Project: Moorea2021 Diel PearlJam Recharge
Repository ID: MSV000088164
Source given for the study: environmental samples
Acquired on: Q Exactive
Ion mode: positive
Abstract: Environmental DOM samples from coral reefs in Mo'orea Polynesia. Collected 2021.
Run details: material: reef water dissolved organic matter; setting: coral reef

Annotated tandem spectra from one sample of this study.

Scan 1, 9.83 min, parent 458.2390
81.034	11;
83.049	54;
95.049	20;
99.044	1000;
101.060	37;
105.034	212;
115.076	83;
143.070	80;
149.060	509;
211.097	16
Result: Best ion formula, uncertain: C22H36NO9+.
Peaks:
149.060 = C9H9O2+
143.070 = C7H11O3+
115.076 = C6H11O2+
105.034 = C7H5O+
99.044 = C5H7O2+
83.049 = C5H7O+
Structure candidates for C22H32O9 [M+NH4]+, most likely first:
C=CC(=O)OCCOCCOCCOCCOCCOCCOC(=O)c1ccccc1 0.20
C=CC(=O)OCCOCCOCCOCCOCCOCCOc1ccc(C=O)cc1 0.05
not listed 0.75

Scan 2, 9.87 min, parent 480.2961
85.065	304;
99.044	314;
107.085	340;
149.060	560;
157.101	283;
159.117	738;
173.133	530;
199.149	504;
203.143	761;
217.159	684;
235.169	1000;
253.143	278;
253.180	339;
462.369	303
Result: Likely formula C26H38O7 ([M+NH4]+, ion C26H42NO7+).
Peaks:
253.180 = C15H25O3+
253.143 = C14H21O4+
235.169 = C15H23O2+
217.159 = C15H21O+
203.143 = C14H19O+
199.149 = C15H19+
173.133 = C13H17+
159.117 = C12H15+
157.101 = C12H13+
149.060 = C9H9O2+
107.085 = C8H11+
99.044 = C5H7O2+
85.065 = C5H9O+

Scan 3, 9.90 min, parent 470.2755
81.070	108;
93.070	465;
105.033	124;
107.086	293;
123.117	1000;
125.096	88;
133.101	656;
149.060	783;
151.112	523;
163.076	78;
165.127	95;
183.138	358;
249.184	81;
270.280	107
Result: Likely formula C24H36O8 ([M+NH4]+, ion C24H40NO8+).
Peaks:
270.280 = C17H36NO+
183.138 = C11H19O2+
165.127 = C11H17O+
163.076 = C10H11O2+
151.112 = C10H15O+
149.060 = C9H9O2+
133.101 = C10H13+
125.096 = C8H13O+
123.117 = C9H15+
107.086 = C8H11+
105.033 = C7H5O+
93.070 = C7H9+
81.070 = C6H9+

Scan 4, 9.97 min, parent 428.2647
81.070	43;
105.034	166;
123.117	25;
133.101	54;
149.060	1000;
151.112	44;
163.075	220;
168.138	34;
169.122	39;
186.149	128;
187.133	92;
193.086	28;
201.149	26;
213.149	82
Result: Best ion formula, uncertain: C22H38NO7+.
Peaks:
213.149 = C12H21O3+
187.133 = C10H19O3+
186.149 = C10H20NO2+
163.075 = C10H11O2+
151.112 = C10H15O+
149.060 = C9H9O2+
133.101 = C10H13+
105.034 = C7H5O+
81.070 = C6H9+

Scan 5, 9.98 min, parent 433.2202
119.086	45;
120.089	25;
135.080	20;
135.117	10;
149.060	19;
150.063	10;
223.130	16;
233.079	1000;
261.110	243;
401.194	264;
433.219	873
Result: Likely formula C22H34O7 ([M+Na]+, ion C22H34NaO7+).
Peaks:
433.219 = C22H34NaO7+ precursor
401.194 = C21H30NaO6+ (loss of CH4O)
261.110 = C13H18NaO4+
233.079 = C11H14NaO4+
119.086 = C9H11+
Structure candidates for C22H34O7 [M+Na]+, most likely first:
COCOc1cc(COC)cc2c1OC1(C)CC(O)C(OCOC)C(C)(C)C1C2 0.32
not listed 0.68

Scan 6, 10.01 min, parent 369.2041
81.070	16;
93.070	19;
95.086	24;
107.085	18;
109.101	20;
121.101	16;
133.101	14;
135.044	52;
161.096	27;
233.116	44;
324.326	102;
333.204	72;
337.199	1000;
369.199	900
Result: Unknown.

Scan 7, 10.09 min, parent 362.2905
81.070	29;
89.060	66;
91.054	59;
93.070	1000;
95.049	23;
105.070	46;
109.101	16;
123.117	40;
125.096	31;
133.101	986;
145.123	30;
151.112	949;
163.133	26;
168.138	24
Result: Best ion formula, uncertain: C19H40NO5+.
Peaks:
151.112 = C10H15O+
133.101 = C10H13+
105.070 = C8H9+
93.070 = C7H9+
91.054 = C7H7+

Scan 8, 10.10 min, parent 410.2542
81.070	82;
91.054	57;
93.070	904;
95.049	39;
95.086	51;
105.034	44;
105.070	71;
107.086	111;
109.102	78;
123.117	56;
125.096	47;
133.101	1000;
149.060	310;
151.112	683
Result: Ion formula C22H36NO6+; adduct and structure open.
Peaks:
151.112 = C10H15O+
149.060 = C9H9O2+
133.101 = C10H13+
125.096 = C8H13O+
123.117 = C9H15+
109.102 = C8H13+
107.086 = C8H11+
105.070 = C8H9+
105.034 = C7H5O+
95.086 = C7H11+
93.070 = C7H9+
91.054 = C7H7+
81.070 = C6H9+

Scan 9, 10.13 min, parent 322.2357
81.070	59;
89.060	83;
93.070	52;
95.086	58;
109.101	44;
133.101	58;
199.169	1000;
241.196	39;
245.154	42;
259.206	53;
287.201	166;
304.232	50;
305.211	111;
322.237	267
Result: Ion formula C17H33NNaO3+; adduct and structure open. Another ion of the same compound would help confirm this.
Peaks:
322.237 = C17H33NNaO3+ precursor
199.169 = C12H23O2+
133.101 = C10H13+
109.101 = C8H13+
95.086 = C7H11+
93.070 = C7H9+
81.070 = C6H9+

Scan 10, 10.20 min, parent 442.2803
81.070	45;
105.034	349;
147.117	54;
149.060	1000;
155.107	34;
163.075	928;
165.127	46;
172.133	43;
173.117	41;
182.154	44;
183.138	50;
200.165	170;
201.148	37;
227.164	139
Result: Best ion formula, uncertain: C23H40NO7+.
Peaks:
227.164 = C13H23O3+
200.165 = C11H22NO2+
183.138 = C11H19O2+
182.154 = C11H20NO+
173.117 = C9H17O3+
172.133 = C9H18NO2+
165.127 = C11H17O+
163.075 = C10H11O2+
149.060 = C9H9O2+
147.117 = C11H15+
105.034 = C7H5O+
81.070 = C6H9+

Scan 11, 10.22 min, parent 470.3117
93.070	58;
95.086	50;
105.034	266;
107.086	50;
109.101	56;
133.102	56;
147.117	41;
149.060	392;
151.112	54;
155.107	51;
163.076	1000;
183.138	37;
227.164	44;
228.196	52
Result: Best ion formula, uncertain: C25H44NO7+.
Peaks:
228.196 = C13H26NO2+
227.164 = C13H23O3+
163.076 = C10H11O2+
155.107 = C9H15O2+
151.112 = C10H15O+
149.060 = C9H9O2+
147.117 = C11H15+
133.102 = C10H13+
109.101 = C8H13+
107.086 = C8H11+
105.034 = C7H5O+
95.086 = C7H11+
93.070 = C7H9+

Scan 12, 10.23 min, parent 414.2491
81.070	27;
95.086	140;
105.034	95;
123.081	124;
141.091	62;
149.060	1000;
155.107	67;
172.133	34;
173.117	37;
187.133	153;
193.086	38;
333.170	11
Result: Ion formula C21H36NO7+; adduct and structure open.
Peaks:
187.133 = C10H19O3+
155.107 = C9H15O2+
149.060 = C9H9O2+
141.091 = C8H13O2+
123.081 = C8H11O+
105.034 = C7H5O+
95.086 = C7H11+
